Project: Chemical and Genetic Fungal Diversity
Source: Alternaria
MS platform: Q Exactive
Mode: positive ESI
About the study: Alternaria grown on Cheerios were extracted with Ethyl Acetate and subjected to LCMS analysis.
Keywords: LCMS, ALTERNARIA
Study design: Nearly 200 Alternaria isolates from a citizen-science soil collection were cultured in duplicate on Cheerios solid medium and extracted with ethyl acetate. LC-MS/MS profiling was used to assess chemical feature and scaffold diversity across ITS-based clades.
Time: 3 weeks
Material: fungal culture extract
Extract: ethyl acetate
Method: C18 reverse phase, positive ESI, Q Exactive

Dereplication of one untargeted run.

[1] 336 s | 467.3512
{69.0700, 92} "C5H9+"
{81.0699, 164} "C6H9+"
{83.0855, 184} "C6H11+"
{93.0699, 88} "C7H9+"
{95.0856, 147} "C7H11+"
{97.1012, 94} "C7H13+"
{107.0855, 138} "C8H11+"
{109.1013, 121} "C8H13+"
{119.0856, 95} "C9H11+"
{121.1012, 180}
{123.1168, 443}
{133.1013, 127} "C10H13+"
{135.0805, 99} "C9H11O+"
{137.0962, 109} "C9H13O+"
{149.0962, 136} "C10H13O+"
{159.1169, 90} "C12H15+"
{161.0961, 153} "C11H13O+"
{175.1119, 91} "C12H15O+"
{231.1744, 138} "C16H23O+"
{397.2738, 123} "C26H37O3+ loss of C5H10"
{449.3436, 163}
{467.3532, 999} "C31H47O3+ (precursor)"
Interpretation: The ion is C31H47O3+.

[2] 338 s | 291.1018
{81.0700, 14}
{95.0855, 16}
{107.0854, 14}
{185.0597, 17}
{198.0676, 32}
{203.0856, 15}
{213.0547, 54} "C13H9O3+ loss of C6H6"
{231.0805, 158} "C17H11O+ loss of C2H4O2"
{232.0851, 20}
{245.0968, 18}
{248.0830, 28}
{258.0676, 87} "C18H10O2+•"
{259.0754, 313} "C18H11O2+ loss of CH4O"
{260.0828, 215} "C18H12O2+•"
{261.0870, 26}
{263.1068, 42} "C18H15O2+ loss of CO"
{273.0928, 29}
{273.1850, 18}
{275.0700, 19}
{276.0782, 746} "C18H12O3+•"
{277.0816, 87}
{291.1017, 999} "C19H15O3+ (precursor)"
Interpretation: The ion is C19H15O3+.

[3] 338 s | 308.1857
{57.0702, 104} "C4H9+"
{69.0700, 104} "C5H9+"
{73.0648, 66} "C4H9O+"
{81.0699, 93} "C6H9+"
{83.0855, 316} "C6H11+"
{89.0597, 67}
{95.0856, 182} "C7H11+"
{97.0648, 62} "C6H9O+"
{97.1012, 75} "C7H13+"
{107.0855, 98} "C8H11+"
{109.0285, 355} "C6H5O2+"
{109.1012, 155} "C8H13+"
{111.0805, 92} "C7H11O+"
{121.1013, 73}
{123.1169, 75}
{125.0234, 999} "C6H5O3+"
{149.1325, 104} "C11H17+"
{167.1431, 927} "C11H19O+"
{168.1465, 68}
{220.0969, 388} "C12H14NO3+ loss of C5H12O"
{290.1751, 192} "C17H24NO3+ loss of H2O"
{308.1857, 532} "C17H26NO4+ (precursor)"
Interpretation: The ion is C17H26NO4+.

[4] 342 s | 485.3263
{69.0700, 182} "C5H9+"
{71.0857, 257} "C5H11+"
{81.0700, 272} "C6H9+"
{83.0855, 202} "C6H11+"
{93.0699, 190} "C7H9+"
{95.0856, 346} "C7H11+"
{107.0856, 226} "C8H11+"
{109.1013, 334} "C8H13+"
{111.0805, 233} "C7H11O+"
{119.0855, 179} "C9H11+"
{121.1012, 854}
{123.1168, 373}
{133.1013, 192} "C10H13+"
{139.1119, 999} "C9H15O+"
{145.1012, 162} "C11H13+"
{159.1170, 185} "C12H15+"
{185.1325, 216} "C14H17+"
{245.1536, 281} "C16H21O2+"
{325.2162, 179} "C22H29O2+"
{329.2112, 218} "C21H29O3+"
{437.3048, 186} "C29H41O3+ loss of CH4O2"
{467.3145, 588} "C30H43O4+ loss of H2O"
Interpretation: The ion is C30H45O5+.

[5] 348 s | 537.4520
{81.0699, 696} "C6H9+"
{93.0700, 346} "C7H9+"
{95.0856, 999} "C7H11+"
{107.0856, 611} "C8H11+"
{109.1013, 920} "C8H13+"
{119.0856, 417} "C9H11+"
{121.1012, 748}
{123.1168, 497}
{127.1119, 523} "C8H15O+"
{133.1013, 449} "C10H13+"
{135.1170, 797} "C10H15+"
{147.1169, 477} "C11H15+"
{149.1326, 598} "C11H17+"
{153.1275, 464} "C10H17O+"
{159.1171, 268} "C12H15+"
{161.1326, 552} "C12H17+"
{163.1482, 575} "C12H19+"
{175.1483, 360} "C13H19+"
{189.1639, 450} "C14H21+"
{203.1797, 363} "C15H23+"
{465.4091, 443} "C33H53O+ loss of H8O4"
{483.4194, 333} "C33H55O2+ loss of 3 H2O"
Interpretation: Best ion formula, uncertain: C33H61O5+. This ion alone may not settle the call.

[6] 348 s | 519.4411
{81.0700, 785} "C6H9+"
{93.0700, 407} "C7H9+"
{95.0856, 999} "C7H11+"
{107.0856, 568} "C8H11+"
{109.1013, 970} "C8H13+"
{119.0856, 386} "C9H11+"
{121.1012, 731}
{123.1169, 543}
{127.1118, 353} "C8H15O+"
{133.1012, 414} "C10H13+"
{135.1169, 720} "C10H15+"
{147.1169, 450} "C11H15+"
{149.1326, 527} "C11H17+"
{153.1275, 360} "C10H17O+"
{161.1326, 482} "C12H17+"
{163.0390, 533}
{163.1482, 517} "C12H19+"
{175.1482, 296} "C13H19+"
{189.1639, 377} "C14H21+"
{203.1797, 300} "C15H23+"
{279.2321, 433}
{297.2420, 293}
Interpretation: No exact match. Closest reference: Panaxadiol, CC1(C)CCCC(C)(C2CCC3(C)C2C(O)CC2C4(C)CCC(O)C(C)(C)C4CCC23C)O1 ([M+H]+ 461.3989), shifted by +58.0419 (+C3H6O). That gives C33H58O4 ([M+H]+). The link is tentative.

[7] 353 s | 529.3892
{69.0700, 638} "C5H9+"
{81.0700, 417} "C6H9+"
{95.0856, 548} "C7H11+"
{97.0649, 999} "C6H9O+"
{107.0856, 328} "C8H11+"
{109.1014, 443} "C8H13+"
{121.1013, 416}
{123.1169, 492}
{139.1118, 417} "C9H15O+"
{167.1431, 382} "C11H19O+"
{183.1170, 482} "C14H15+"
{185.1325, 524} "C14H17+"
{187.1483, 363} "C14H19+"
{189.1640, 354} "C14H21+"
{211.1484, 502} "C16H19+"
{225.1639, 359} "C17H21+"
{239.1801, 313} "C18H23+"
{253.1952, 426} "C19H25+"
{321.2577, 321} "C24H33+"
{339.2685, 595} "C24H35O+"
{433.3465, 989} "C31H45O+ loss of C2H8O4"
{451.3575, 921} "C31H47O2+ loss of C2H6O3"
Interpretation: The ion is C33H53O5+.

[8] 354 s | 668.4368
{69.0336, 166} "C4H5O+"
{85.0284, 224} "C4H5O2+"
{95.0856, 249} "C7H11+"
{97.0285, 197} "C5H5O2+"
{107.0856, 276} "C8H11+"
{109.0285, 557} "C6H5O2+"
{109.1012, 291} "C8H13+"
{121.1012, 209}
{123.1169, 178}
{127.0391, 445} "C6H7O3+"
{185.1326, 157} "C14H17+"
{187.0603, 999} "C8H11O5+"
{193.1224, 168} "C12H17O2+"
{205.0708, 579} "C8H13O6+"
{211.1325, 239} "C12H19O3+"
{285.1851, 189} "C19H25O2+"
{287.2007, 241} "C19H27O2+"
{303.1956, 318} "C19H27O3+"
{327.2320, 209} "C22H31O2+"
{345.2423, 207} "C22H33O3+"
{411.3260, 218} "C28H43O2+"
{429.3364, 195} "C28H45O3+"
Interpretation: Likely formula C36H58O10 ([M+NH4]+, ion C36H62NO10+).

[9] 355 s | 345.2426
{81.0716, 116}
{95.0873, 153}
{107.0874, 119}
{109.1031, 162}
{121.1031, 112}
{133.1031, 108}
{145.1012, 157} "C11H13+"
{147.1169, 114} "C11H15+"
{159.1169, 147} "C12H15+"
{161.1324, 98} "C12H17+"
{173.1326, 176} "C13H17+"
{185.1326, 216} "C14H17+"
{187.1482, 105} "C14H19+"
{213.1637, 114} "C16H21+"
{267.2109, 405} "C20H27+ loss of C2H6O3"
{269.1901, 117}
{287.2007, 462}
{291.2110, 148} "C22H27+ loss of 3 H2O"
{309.2213, 365} "C22H29O+ loss of 2 H2O"
{327.2318, 999} "C22H31O2+ loss of H2O"
{328.2351, 124}
{345.2426, 638} "C22H33O3+ (precursor)"
Interpretation: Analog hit: 9-acetyl-17-hydroxy-10,14-dimethyl-20-oxahexacyclo[11.9.0.0<2,10>.0<4,9>.0<14, 19>.0<19,21>]docosane | CC(=O)C12CCCCC1CC1C3CC4OC45CC(O)CCC5(C)C3CCC12C | [M+H]+ | delta -42.0470 | -C3H6. Likely C22H32O3, observed as [M+H]+. The formula is firmer than the structure. Possibly an in-source product of 8.

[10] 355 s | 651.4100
{71.0857, 369} "C5H11+"
{81.0336, 246} "C5H5O+"
{81.0700, 208} "C6H9+"
{95.0856, 399} "C7H11+"
{107.0856, 673} "C8H11+"
{109.1013, 647} "C8H13+"
{119.0856, 227} "C9H11+"
{121.1013, 476}
{123.1169, 314}
{133.1013, 257} "C10H13+"
{137.0962, 374} "C9H13O+"
{139.1119, 188} "C9H15O+"
{141.0547, 188} "C7H9O3+"
{147.1169, 307} "C11H15+"
{151.1118, 416} "C10H15O+"
{175.1119, 272} "C12H15O+"
{187.0603, 186} "C8H11O5+"
{193.1225, 619} "C12H17O2+"
{211.1329, 999} "C12H19O3+"
{287.2007, 406} "C19H27O2+"
{327.2319, 293} "C22H31O2+"
{345.2423, 332} "C22H33O3+"
Interpretation: The ion is C36H59O10+.

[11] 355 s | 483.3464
{69.0700, 562} "C5H9+"
{81.0700, 450} "C6H9+"
{93.0700, 272} "C7H9+"
{95.0856, 712} "C7H11+"
{97.0649, 769} "C6H9O+"
{107.0856, 432} "C8H11+"
{109.1013, 639} "C8H13+"
{119.0856, 394} "C9H11+"
{121.1013, 516}
{123.0805, 372} "C8H11O+"
{123.1169, 397}
{133.1013, 371} "C10H13+"
{135.1169, 381} "C10H15+"
{139.1119, 407} "C9H15O+"
{147.1170, 280} "C11H15+"
{149.1325, 323} "C11H17+"
{187.1482, 312} "C14H19+"
{189.1639, 999} "C14H21+"
{271.1695, 345} "C18H23O2+"
{353.2476, 569} "C24H33O2+"
{435.3260, 604} "C30H43O2+ loss of CH4O2"
{447.3269, 548} "C31H43O2+ loss of 2 H2O"
Interpretation: The ion is C31H47O4+.

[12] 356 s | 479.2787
{69.0700, 131} "C5H9+"
{95.0855, 62} "C7H11+"
{97.0648, 235} "C6H9O+"
{99.0441, 59} "C5H7O2+"
{107.0855, 70} "C8H11+"
{123.0804, 999} "C8H11O+"
{135.0804, 75} "C9H11O+"
{151.0753, 55} "C9H11O2+"
{163.0753, 247} "C10H11O2+"
{191.0703, 66} "C11H11O3+"
{213.1274, 45} "C15H17O+"
{255.1743, 87} "C18H23O+"
{285.1485, 123} "C18H21O3+"
{306.2790, 73}
{328.2032, 150} "C21H28O3+•"
{329.2108, 272} "C21H29O3+"
{378.2552, 47}
{433.2735, 93} "C29H37O3+ loss of CH2O2"
{451.2841, 433} "C29H39O4+ loss of CO"
{452.2876, 74}
{461.2683, 98} "C30H37O4+ loss of H2O"
{479.2789, 992} "C30H39O5+ (precursor)"
Interpretation: Level 4: C30H39O5+.

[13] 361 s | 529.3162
{59.0495, 49} "C3H7O+"
{69.0700, 84} "C5H9+"
{95.0856, 43} "C7H11+"
{97.0649, 172} "C6H9O+"
{115.0754, 47} "C6H11O2+"
{123.0805, 369} "C8H11O+"
{213.1275, 42} "C15H17O+"
{215.1431, 196} "C15H19O+"
{255.1743, 55} "C18H23O+"
{337.2161, 90} "C23H29O2+"
{343.2265, 70} "C22H31O3+"
{365.2107, 50} "C24H29O3+"
{425.2697, 41} "C27H37O4+"
{433.2751, 57} "C29H37O3+ loss of C2H8O4"
{453.2633, 42} "C28H37O5+ loss of C3H8O2"
{461.2680, 36}
{465.3001, 171} "C30H41O4+ loss of CH2O2 + H2O"
{483.3105, 206} "C30H43O5+ loss of CH2O2"
{493.2950, 255} "C31H41O5+ loss of 2 H2O"
{494.2988, 48}
{511.3055, 999} "C31H43O6+ loss of H2O"
{512.3091, 181}
Interpretation: The ion is C31H45O7+.

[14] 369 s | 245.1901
{81.0700, 369} "C6H9+"
{93.0699, 435} "C7H9+"
{95.0856, 666} "C7H11+"
{105.0700, 352} "C8H9+"
{107.0856, 315} "C8H11+"
{109.1012, 275} "C8H13+"
{119.0856, 377} "C9H11+"
{121.1012, 497}
{131.0856, 240} "C10H11+"
{133.1013, 512} "C10H13+"
{135.1169, 211} "C10H15+"
{145.1012, 301} "C11H13+"
{147.1169, 390} "C11H15+ loss of C6H10O"
{149.1325, 203} "C11H17+ loss of C6H8O"
{157.1013, 193} "C12H13+ loss of C5H12O"
{161.1325, 693} "C12H17+ loss of C5H8O"
{163.1481, 243} "C12H19+ loss of C5H6O"
{171.1169, 276} "C13H15+ loss of C4H10O"
{175.1482, 379} "C13H19+ loss of C4H6O"
{187.1482, 914} "C14H19+ loss of C3H6O"
{227.1795, 410} "C17H23+ loss of H2O"
{245.1898, 999} "C17H25O+ (precursor)"
Interpretation: The ion is C17H25O+.

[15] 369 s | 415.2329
{55.0182, 107} "C3H3O+"
{57.0338, 252} "C3H5O+"
{69.0700, 195} "C5H9+"
{75.0441, 999} "C3H7O2+"
{81.0699, 750} "C6H9+"
{85.0284, 156} "C4H5O2+"
{95.0856, 156} "C7H11+"
{97.0649, 106} "C6H9O+"
{103.0390, 572} "C4H7O3+"
{109.1012, 172} "C8H13+"
{119.0856, 516} "C9H11+"
{123.1168, 120}
{125.0962, 122} "C8H13O+"
{131.0340, 303} "C5H7O4+"
{141.0183, 115} "C6H5O4+"
{147.1169, 110} "C11H15+"
{157.1012, 114} "C12H13+"
{159.0288, 439} "C6H7O5+"
{221.1900, 109} "C15H25O+"
{253.1952, 361} "C19H25+"
{271.2058, 753} "C19H27O+"
{397.2221, 143} "C21H33O7+ loss of H2O"
Interpretation: Best ion formula, uncertain: C21H35O8+.

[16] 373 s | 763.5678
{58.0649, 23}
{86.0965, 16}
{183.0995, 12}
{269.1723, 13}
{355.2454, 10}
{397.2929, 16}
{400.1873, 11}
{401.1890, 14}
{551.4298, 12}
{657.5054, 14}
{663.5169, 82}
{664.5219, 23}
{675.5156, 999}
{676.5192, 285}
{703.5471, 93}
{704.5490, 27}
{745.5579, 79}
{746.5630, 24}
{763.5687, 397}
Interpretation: Unknown.

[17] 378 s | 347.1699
{67.0544, 164} "C5H7+"
{69.0336, 659} "C4H5O+"
{69.0700, 85} "C5H9+"
{81.0700, 118} "C6H9+"
{83.0492, 166} "C5H7O+"
{85.0284, 133} "C4H5O2+"
{93.0699, 87} "C7H9+"
{95.0856, 144} "C7H11+"
{99.0441, 166} "C5H7O2+"
{102.0914, 92}
{109.0648, 88} "C7H9O+"
{109.1013, 721} "C8H13+"
{111.0441, 177} "C6H7O2+"
{119.0856, 402} "C9H11+"
{122.0728, 82}
{129.0546, 320} "C6H9O3+"
{137.0962, 919} "C9H13O+"
{147.0653, 339} "C6H11O4+"
{147.0804, 192} "C10H11O+"
{165.0762, 226} "C6H13O5+"
{165.0911, 999} "C10H13O2+"
{311.1488, 84} "C16H23O6+ loss of 2 H2O"
Interpretation: Likely formula C16H26O8 ([M+H]+, ion C16H27O8+).

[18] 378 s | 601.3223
{81.0700, 167} "C6H9+"
{85.0284, 166} "C4H5O2+"
{95.0856, 220} "C7H11+"
{107.0856, 177} "C8H11+"
{109.1012, 445} "C8H13+"
{119.0857, 193} "C9H11+"
{121.1013, 370}
{133.1013, 161} "C10H13+"
{135.1167, 165} "C10H15+"
{137.0963, 162} "C9H13O+"
{145.1011, 168} "C11H13+"
{147.1169, 700} "C11H15+"
{149.1325, 143} "C11H17+"
{159.1169, 160} "C12H15+"
{161.1325, 342} "C12H17+"
{173.1326, 260} "C13H17+"
{187.1483, 711} "C14H19+"
{201.1642, 177} "C15H21+"
{229.1952, 999} "C17H25+"
{239.1796, 206} "C18H23+"
{257.1902, 561} "C18H25O+"
{275.2007, 181} "C18H27O2+"
Interpretation: The ion is C30H49O12+.

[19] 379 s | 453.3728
{69.0700, 310} "C5H9+"
{81.0699, 325} "C6H9+"
{83.0856, 280} "C6H11+"
{95.0856, 511} "C7H11+"
{97.1012, 267} "C7H13+"
{107.0856, 334} "C8H11+"
{109.1012, 567} "C8H13+"
{119.0856, 211} "C9H11+"
{121.1012, 372}
{123.1169, 509}
{133.1012, 253} "C10H13+"
{135.1169, 224} "C10H15+"
{137.1326, 173} "C10H17+"
{145.1012, 172} "C11H13+"
{147.1168, 304} "C11H15+"
{159.1169, 289} "C12H15+"
{161.1325, 208} "C12H17+"
{173.1325, 203} "C13H17+"
{217.1950, 219} "C16H25+"
{273.1852, 232} "C18H25O2+"
{313.2738, 202}
{453.3741, 999} "C31H49O2+ (precursor)"
Interpretation: The ion is C31H49O2+. Likely class: Prenol lipids.

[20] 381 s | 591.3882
{69.0700, 179} "C5H9+"
{71.0856, 88} "C5H11+"
{83.0855, 124} "C6H11+"
{85.0284, 219} "C4H5O2+"
{95.0856, 136} "C7H11+"
{107.0856, 140} "C8H11+"
{109.1013, 195} "C8H13+"
{121.1012, 144}
{123.1168, 122}
{133.1012, 96} "C10H13+"
{145.0496, 155} "C6H9O4+"
{147.1169, 142} "C11H15+"
{159.1169, 155} "C12H15+"
{163.0602, 130} "C6H11O5+"
{173.1326, 193} "C13H17+"
{187.1483, 127} "C14H19+"
{285.1850, 999} "C19H25O2+"
{286.1888, 151}
{287.2013, 132} "C19H27O2+"
{299.2733, 92} "C22H35+"
{411.3258, 359} "C28H43O2+"
{591.3901, 137} "C34H55O8+ (precursor)"
Interpretation: The ion is C34H55O8+.

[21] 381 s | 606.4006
{81.0700, 331} "C6H9+"
{83.0856, 348} "C6H11+"
{85.0285, 605} "C4H5O2+"
{95.0856, 819} "C7H11+"
{107.0856, 750} "C8H11+"
{109.1013, 507} "C8H13+"
{113.0962, 473} "C7H13O+"
{121.1013, 328}
{123.1169, 424}
{173.1326, 515} "C13H17+"
{191.1068, 498} "C12H15O2+"
{217.1225, 386} "C14H17O2+"
{231.1391, 542} "C15H19O2+"
{265.1950, 332} "C20H25+"
{267.1742, 404} "C19H23O+"
{285.1850, 934} "C19H25O2+"
{287.2007, 482} "C19H27O2+"
{315.2318, 489} "C21H31O2+"
{325.2162, 999} "C22H29O2+"
{343.2268, 742} "C22H31O3+"
{409.3102, 965} "C28H41O2+"
{427.3206, 383} "C28H43O3+"
Interpretation: Likely formula C34H52O8 ([M+NH4]+, ion C34H56NO8+). Likely class: Steroids and steroid derivatives.

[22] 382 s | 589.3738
{69.0700, 221} "C5H9+"
{81.0700, 215} "C6H9+"
{85.0285, 330} "C4H5O2+"
{95.0856, 440} "C7H11+"
{107.0856, 448} "C8H11+"
{109.1013, 376} "C8H13+"
{111.0806, 248} "C7H11O+"
{121.1013, 278}
{123.1169, 238}
{143.0857, 346} "C11H11+"
{145.1012, 208} "C11H13+"
{157.1013, 208} "C12H13+"
{171.1168, 220} "C13H15+"
{173.1326, 311} "C13H17+"
{191.1068, 269} "C12H15O2+"
{267.1745, 285} "C19H23O+"
{285.1851, 999} "C19H25O2+"
{287.2009, 315} "C19H27O2+"
{315.2321, 202} "C21H31O2+"
{325.2164, 450} "C22H29O2+"
{409.3102, 296} "C28H41O2+"
{589.3723, 265} "C34H53O8+ (precursor)"
Interpretation: The ion is C34H53O8+.

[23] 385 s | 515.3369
{69.0700, 124} "C5H9+"
{81.0700, 165} "C6H9+"
{93.0700, 143} "C7H9+"
{95.0856, 233} "C7H11+"
{107.0856, 165} "C8H11+"
{109.1014, 202} "C8H13+"
{119.0857, 117} "C9H11+"
{121.1013, 357}
{123.1169, 99}
{133.1014, 89} "C10H13+"
{135.1170, 152} "C10H15+"
{137.0963, 290} "C9H13O+"
{139.1117, 88} "C9H15O+"
{145.1012, 147} "C11H13+"
{149.1326, 93} "C11H17+"
{163.1118, 764} "C11H15O+"
{177.1275, 106} "C12H17O+"
{200.1648, 191}
{249.1485, 160} "C15H21O3+"
{301.1802, 193} "C19H25O3+"
{497.3252, 197} "C31H45O5+ loss of H2O"
{515.3389, 999} "C31H47O6+ (precursor)"
Interpretation: The ion is C31H47O6+.

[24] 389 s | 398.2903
{60.0447, 160} "C2H6NO+"
{67.0544, 75} "C5H7+"
{69.0700, 41} "C5H9+"
{81.0700, 136} "C6H9+"
{93.0700, 40} "C7H9+"
{95.0856, 139} "C7H11+"
{97.1013, 43} "C7H13+"
{107.0856, 42} "C8H11+"
{109.1013, 79} "C8H13+"
{119.0856, 62} "C9H11+"
{121.1013, 57}
{123.1168, 41}
{135.1169, 61} "C10H15+"
{147.1169, 44} "C11H15+"
{200.1647, 55} "C11H22NO2+"
{261.2216, 69} "C18H29O+"
{279.2318, 40} "C18H31O2+"
{296.2952, 48} "C19H38NO+"
{321.2420, 45} "C20H33O3+ loss of C2H7NO2"
{338.2691, 55} "C20H36NO3+ loss of C2H4O2"
{356.2796, 142} "C20H38NO4+ loss of C2H2O"
{398.2902, 999} "C22H40NO5+ (precursor)"
Interpretation: The ion is C22H40NO5+.

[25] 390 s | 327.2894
{57.0702, 225} "C4H9+"
{67.0544, 146} "C5H7+"
{69.0700, 440} "C5H9+"
{71.0856, 178} "C5H11+"
{81.0700, 486} "C6H9+"
{83.0856, 458} "C6H11+"
{95.0856, 665} "C7H11+"
{97.1013, 499} "C7H13+"
{107.0856, 178} "C8H11+"
{109.1013, 483} "C8H13+"
{111.1169, 270} "C8H15+"
{119.0856, 180}
{121.1013, 160}
{123.1169, 282}
{137.1327, 157} "C10H17+"
{141.0911, 151}
{147.1169, 225} "C11H15+"
{151.1118, 146} "C10H15O+"
{161.1325, 185} "C12H17+"
{235.2419, 159}
{273.2579, 751} "C20H33+ loss of 3 H2O"
{291.2684, 999} "C20H35O+ loss of 2 H2O"
Interpretation: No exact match. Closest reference: 16-hydroxypalmitic acid, O=C(O)CCCCCCCCCCCCCCCO ([M+H]+ 273.2424), shifted by +54.0470 (+C4H6). Ion C20H39O3+, neutral C20H38O3. The scaffold is a hypothesis.
